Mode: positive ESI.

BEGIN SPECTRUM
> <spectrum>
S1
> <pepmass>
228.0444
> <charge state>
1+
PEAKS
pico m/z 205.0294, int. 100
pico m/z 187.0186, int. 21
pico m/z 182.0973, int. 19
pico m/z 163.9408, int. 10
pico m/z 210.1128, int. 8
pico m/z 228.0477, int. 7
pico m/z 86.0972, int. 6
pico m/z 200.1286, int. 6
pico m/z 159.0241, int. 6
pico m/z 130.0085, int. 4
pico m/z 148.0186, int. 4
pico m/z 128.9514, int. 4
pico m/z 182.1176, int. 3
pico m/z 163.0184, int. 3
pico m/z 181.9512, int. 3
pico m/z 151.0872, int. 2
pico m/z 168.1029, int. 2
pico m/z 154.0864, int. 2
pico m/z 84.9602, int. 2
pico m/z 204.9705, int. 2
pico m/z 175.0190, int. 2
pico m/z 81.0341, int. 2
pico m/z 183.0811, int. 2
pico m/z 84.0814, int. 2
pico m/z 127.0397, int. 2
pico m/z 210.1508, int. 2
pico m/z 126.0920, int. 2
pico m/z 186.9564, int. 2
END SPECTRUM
Unknown. Observed at 59 s.

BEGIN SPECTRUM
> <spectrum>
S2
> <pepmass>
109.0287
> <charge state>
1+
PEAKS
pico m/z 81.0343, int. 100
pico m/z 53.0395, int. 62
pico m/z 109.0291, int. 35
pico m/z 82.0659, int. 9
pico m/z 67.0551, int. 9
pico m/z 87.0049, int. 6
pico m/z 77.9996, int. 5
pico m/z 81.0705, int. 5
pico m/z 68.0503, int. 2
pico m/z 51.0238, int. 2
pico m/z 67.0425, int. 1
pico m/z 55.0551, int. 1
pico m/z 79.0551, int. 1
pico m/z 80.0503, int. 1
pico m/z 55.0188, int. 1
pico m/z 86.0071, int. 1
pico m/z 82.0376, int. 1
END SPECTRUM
Composition C6H5O2+; not identified further. Estimated probability 1.00. Observed at 59 s.
Assigned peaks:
m/z 53.0395 C4H5+ (C2O2 lost)
m/z 81.0343 C5H5O+ (CO lost)
m/z 109.0291 precursor
Candidates, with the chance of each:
27% 1,4-benzoquinone, O=C1C=CC(=O)C=C1 as [M+H]+
10% 5-Hydroxymethyl-2-furancarboxaldehyde, O=Cc1ccc(CO)o1 as [M+H-H2O]+
6% 1,2-Benzoquinone, O=C1C=CC=CC1=O as [M+H]+
57% other

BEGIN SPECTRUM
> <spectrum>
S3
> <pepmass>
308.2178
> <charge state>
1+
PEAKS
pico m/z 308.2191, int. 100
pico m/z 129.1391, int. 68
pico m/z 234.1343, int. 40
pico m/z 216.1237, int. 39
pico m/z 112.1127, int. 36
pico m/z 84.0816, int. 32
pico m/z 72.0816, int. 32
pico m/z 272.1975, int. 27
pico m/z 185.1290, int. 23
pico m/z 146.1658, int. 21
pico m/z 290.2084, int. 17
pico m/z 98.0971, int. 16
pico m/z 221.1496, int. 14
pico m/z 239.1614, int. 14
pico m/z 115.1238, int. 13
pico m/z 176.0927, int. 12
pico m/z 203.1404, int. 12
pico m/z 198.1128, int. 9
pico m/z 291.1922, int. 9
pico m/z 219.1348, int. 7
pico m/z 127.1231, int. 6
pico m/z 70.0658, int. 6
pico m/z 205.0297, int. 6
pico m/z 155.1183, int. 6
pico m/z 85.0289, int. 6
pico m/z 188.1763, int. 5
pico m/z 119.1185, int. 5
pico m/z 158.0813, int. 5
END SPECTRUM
C13H30N3O5+; most likely C13H29N3O5 as [M+H]+. No structure assigned. Class: Organooxygen compounds. Estimated probability 0.95. Observed at 63 s.
Assigned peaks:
m/z 70.0658 C4H8N+
m/z 72.0816 C4H10N+
m/z 84.0816 C5H10N+
m/z 85.0289 C4H5O2+
m/z 98.0971 C6H12N+
m/z 112.1127 C7H14N+
m/z 115.1238 C6H15N2+
m/z 119.1185 C5H15N2O+
m/z 127.1231 C7H15N2+
m/z 129.1391 C7H17N2+
m/z 146.1658 C7H20N3+
m/z 155.1183 C8H15N2O+
m/z 158.0813 C7H12NO3+
m/z 176.0927 C7H14NO4+
m/z 188.1763 C9H22N3O+
m/z 198.1128 C10H16NO3+
m/z 203.1404 C9H19N2O3+
m/z 216.1237 C10H18NO4+ (C3H12N2O lost)
m/z 219.1348 C9H19N2O4+ (C4H11NO lost)
m/z 234.1343 C10H20NO5+ (C3H10N2 lost)
m/z 239.1614 C9H23N2O5+ (C4H7N lost)
m/z 272.1975 C13H26N3O3+ (2 H2O lost)
m/z 290.2084 C13H28N3O4+ (H2O lost)
m/z 291.1922 C13H27N2O5+ (NH3 lost)
m/z 308.2191 precursor

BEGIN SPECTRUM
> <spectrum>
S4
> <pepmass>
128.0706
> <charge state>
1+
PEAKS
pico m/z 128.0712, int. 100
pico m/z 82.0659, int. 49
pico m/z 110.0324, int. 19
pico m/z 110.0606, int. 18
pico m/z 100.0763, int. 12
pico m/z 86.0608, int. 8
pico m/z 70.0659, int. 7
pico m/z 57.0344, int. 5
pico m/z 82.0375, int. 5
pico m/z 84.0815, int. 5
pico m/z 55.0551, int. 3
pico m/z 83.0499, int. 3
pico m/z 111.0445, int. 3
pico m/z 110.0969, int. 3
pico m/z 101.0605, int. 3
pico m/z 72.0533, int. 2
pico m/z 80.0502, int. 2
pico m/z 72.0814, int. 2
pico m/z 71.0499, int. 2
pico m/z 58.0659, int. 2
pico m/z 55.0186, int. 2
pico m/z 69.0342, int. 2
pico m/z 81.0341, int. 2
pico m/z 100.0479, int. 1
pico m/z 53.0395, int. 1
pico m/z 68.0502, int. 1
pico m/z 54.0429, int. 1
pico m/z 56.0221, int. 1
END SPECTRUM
Composition C6H10NO2+; not identified further. Estimated probability 1.00. Observed at 64 s.
Assigned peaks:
m/z 55.0551 C4H7+ (C2H3NO2 lost)
m/z 57.0344 C3H5O+ (C3H5NO lost)
m/z 70.0659 C4H8N+ (C2H2O2 lost)
m/z 72.0814 C4H10N+ (C2O2 lost)
m/z 80.0502 C5H6N+ (CH4O2 lost)
m/z 82.0659 C5H8N+ (CH2O2 lost)
m/z 83.0499 C5H7O+ (CH3NO lost)
m/z 84.0815 C5H10N+ (CO2 lost)
m/z 86.0608 C4H8NO+ (C2H2O lost)
m/z 100.0763 C5H10NO+ (CO lost)
m/z 101.0605 C5H9O2+ (HCN lost)
m/z 110.0606 C6H8NO+ (H2O lost)
m/z 111.0445 C6H7O2+ (NH3 lost)
m/z 128.0712 precursor

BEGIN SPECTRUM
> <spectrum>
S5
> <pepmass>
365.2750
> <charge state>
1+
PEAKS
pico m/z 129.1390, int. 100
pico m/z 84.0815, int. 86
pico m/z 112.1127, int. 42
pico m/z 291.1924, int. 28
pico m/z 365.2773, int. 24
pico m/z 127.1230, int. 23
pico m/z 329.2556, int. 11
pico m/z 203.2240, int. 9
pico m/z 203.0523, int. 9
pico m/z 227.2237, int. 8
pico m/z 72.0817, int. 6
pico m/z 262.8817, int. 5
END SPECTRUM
C16H37N4O5+; most likely C16H36N4O5 as [M+H]+. No structure assigned. Class: Organooxygen compounds. Estimated probability 0.99. Observed at 66 s.
Assigned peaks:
m/z 72.0817 C4H10N+
m/z 84.0815 C5H10N+
m/z 112.1127 C7H14N+
m/z 127.1230 C7H15N2+
m/z 129.1390 C7H17N2+
m/z 203.2240 C10H27N4+
m/z 227.2237 C12H27N4+
m/z 291.1924 C13H27N2O5+ (C3H10N2 lost)
m/z 329.2556 C16H33N4O3+ (2 H2O lost)
m/z 365.2773 precursor

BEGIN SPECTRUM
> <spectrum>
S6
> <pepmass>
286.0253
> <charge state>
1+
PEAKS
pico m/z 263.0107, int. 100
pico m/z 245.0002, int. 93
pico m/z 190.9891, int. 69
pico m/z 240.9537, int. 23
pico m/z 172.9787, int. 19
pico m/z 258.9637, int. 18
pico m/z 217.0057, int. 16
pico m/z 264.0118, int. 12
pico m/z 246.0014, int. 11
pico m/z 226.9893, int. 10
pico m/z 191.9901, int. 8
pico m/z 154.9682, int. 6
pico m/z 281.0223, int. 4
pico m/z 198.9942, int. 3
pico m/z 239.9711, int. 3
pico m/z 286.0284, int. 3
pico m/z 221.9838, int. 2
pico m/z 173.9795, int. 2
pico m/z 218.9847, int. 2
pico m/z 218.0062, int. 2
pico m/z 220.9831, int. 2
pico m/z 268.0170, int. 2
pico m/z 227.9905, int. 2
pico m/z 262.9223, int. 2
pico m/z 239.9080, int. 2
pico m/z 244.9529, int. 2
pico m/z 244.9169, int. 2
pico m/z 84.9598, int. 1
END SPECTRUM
No annotation. Observed at 67 s.

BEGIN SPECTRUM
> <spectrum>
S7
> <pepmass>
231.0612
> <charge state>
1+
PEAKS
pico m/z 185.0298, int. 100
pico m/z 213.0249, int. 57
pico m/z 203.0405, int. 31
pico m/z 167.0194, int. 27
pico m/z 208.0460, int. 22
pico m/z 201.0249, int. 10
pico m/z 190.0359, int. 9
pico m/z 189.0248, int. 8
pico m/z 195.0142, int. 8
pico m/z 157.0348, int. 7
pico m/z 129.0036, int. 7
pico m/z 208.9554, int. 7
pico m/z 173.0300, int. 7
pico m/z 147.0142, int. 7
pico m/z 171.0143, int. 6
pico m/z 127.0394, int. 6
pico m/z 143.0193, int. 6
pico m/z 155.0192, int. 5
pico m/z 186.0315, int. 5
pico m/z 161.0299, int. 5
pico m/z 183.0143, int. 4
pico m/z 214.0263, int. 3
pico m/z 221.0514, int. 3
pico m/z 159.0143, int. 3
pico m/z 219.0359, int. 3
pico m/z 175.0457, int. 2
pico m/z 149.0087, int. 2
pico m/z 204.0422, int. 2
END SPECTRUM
No confident match or formula. Observed at 67 s.

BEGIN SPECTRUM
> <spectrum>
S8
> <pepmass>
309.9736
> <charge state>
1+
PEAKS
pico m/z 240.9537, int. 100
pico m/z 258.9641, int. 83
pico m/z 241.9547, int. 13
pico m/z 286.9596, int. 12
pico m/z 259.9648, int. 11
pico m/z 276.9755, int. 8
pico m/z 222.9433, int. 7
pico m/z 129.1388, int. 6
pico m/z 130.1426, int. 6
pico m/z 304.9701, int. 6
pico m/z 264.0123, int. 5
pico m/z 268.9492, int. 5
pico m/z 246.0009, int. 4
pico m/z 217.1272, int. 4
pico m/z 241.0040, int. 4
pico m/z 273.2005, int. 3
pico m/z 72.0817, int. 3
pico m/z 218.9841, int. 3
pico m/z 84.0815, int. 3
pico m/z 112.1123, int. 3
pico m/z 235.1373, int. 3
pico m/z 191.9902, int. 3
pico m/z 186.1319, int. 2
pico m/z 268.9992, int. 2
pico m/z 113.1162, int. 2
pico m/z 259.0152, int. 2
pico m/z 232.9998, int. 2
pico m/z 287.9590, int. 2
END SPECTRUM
No confident match or formula. Observed at 68 s.

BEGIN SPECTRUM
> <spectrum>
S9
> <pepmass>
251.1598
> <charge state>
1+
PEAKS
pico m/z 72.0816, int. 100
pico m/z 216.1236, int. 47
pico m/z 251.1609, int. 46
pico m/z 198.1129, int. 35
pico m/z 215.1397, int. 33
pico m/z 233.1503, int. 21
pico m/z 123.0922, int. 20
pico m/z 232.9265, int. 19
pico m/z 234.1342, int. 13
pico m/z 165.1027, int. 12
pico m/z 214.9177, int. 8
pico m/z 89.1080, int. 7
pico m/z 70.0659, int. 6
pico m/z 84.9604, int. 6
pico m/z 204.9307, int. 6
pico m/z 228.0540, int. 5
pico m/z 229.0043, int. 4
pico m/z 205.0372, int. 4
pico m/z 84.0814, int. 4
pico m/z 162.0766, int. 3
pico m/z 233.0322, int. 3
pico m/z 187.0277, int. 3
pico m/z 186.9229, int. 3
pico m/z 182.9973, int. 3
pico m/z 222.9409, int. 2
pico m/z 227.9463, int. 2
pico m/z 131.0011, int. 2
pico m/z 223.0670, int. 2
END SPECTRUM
C10H23N2O5+; most likely C10H22N2O5 as [M+H]+. No structure assigned. Class: Organooxygen compounds. Estimated probability 0.95. Observed at 68 s.
Assigned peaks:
m/z 70.0659 C4H8N+
m/z 72.0816 C4H10N+
m/z 89.1080 C4H13N2+
m/z 123.0922 C7H11N2+
m/z 165.1027 C9H13N2O+ (CH10O4 lost)
m/z 198.1129 C10H16NO3+ (2 H2O + NH3 lost)
m/z 215.1397 C10H19N2O3+ (2 H2O lost)
m/z 216.1236 C10H18NO4+ (H2O + NH3 lost)
m/z 233.1503 C10H21N2O4+ (H2O lost)
m/z 234.1342 C10H20NO5+ (NH3 lost)
m/z 251.1609 precursor
Candidates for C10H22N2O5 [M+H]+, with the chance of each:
5% NCCCCNCC(=O)C(O)C(O)C(O)CO (in silico)
4% NCCCCNC1C(O)OC(CO)C(O)C1O (in silico)
4% NCCCCNCC1(O)OC(CO)C(O)C1O (in silico)
3% NCCCCNC(C=O)C(O)C(O)C(O)CO (in silico)
84% other

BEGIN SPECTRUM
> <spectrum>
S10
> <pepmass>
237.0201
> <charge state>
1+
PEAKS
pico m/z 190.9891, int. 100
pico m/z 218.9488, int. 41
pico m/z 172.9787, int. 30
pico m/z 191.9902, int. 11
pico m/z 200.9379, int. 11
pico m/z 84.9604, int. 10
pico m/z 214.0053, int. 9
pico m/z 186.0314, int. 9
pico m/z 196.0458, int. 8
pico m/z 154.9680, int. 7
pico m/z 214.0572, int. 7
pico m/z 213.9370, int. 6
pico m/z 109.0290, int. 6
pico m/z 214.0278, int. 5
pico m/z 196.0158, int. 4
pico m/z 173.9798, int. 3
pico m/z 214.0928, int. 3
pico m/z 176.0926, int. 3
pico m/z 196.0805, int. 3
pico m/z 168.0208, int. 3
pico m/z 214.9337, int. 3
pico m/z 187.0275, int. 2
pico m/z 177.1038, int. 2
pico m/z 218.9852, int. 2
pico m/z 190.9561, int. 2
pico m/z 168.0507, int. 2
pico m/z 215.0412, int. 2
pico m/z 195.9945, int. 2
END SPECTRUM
Unassigned. Observed at 68 s.

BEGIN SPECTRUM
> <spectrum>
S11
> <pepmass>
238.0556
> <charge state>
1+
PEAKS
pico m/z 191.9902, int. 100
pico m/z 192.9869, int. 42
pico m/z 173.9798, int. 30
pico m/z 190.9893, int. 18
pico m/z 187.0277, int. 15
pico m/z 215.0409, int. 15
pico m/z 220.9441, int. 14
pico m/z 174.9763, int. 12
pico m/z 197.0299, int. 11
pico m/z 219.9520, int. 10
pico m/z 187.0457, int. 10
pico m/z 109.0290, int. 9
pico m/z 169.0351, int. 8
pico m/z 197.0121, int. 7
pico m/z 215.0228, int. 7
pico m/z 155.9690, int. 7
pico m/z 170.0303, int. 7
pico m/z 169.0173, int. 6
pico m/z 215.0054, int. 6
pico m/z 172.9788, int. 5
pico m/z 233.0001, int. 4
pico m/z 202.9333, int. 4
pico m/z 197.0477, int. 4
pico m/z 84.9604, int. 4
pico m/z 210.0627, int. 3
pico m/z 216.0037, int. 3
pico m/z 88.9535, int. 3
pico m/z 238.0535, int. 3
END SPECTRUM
Not annotated. Observed at 72 s.

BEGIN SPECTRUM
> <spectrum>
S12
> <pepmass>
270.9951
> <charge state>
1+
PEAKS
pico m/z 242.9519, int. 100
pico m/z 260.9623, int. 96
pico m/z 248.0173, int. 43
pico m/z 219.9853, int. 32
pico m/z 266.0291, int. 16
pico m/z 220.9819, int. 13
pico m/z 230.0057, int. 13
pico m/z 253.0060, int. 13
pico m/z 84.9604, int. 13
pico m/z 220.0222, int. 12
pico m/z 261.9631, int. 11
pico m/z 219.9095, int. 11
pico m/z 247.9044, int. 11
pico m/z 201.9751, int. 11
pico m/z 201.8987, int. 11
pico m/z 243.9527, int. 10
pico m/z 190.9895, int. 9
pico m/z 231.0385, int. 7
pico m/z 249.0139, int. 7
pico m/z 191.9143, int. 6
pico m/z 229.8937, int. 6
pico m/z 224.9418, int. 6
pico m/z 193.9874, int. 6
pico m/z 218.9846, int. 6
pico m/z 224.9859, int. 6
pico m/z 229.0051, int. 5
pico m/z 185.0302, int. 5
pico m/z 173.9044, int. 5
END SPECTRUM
No annotation. Observed at 74 s.

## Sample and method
Source given for the study: cereal vinegar sediment (food)
Mass spectrometer: Q Exactive HF-X
Study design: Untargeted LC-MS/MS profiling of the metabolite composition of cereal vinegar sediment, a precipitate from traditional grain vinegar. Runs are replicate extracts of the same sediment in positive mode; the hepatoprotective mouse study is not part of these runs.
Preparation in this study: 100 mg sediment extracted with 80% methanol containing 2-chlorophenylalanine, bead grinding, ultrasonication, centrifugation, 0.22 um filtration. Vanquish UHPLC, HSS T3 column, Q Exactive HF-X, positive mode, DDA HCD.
Material: cereal vinegar sediment
Extract: 80% methanol
Method: positive mode, HSS T3, Q Exactive HF-X
Data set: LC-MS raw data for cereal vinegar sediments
Keywords: cereal vinegar sediment, LC-MS
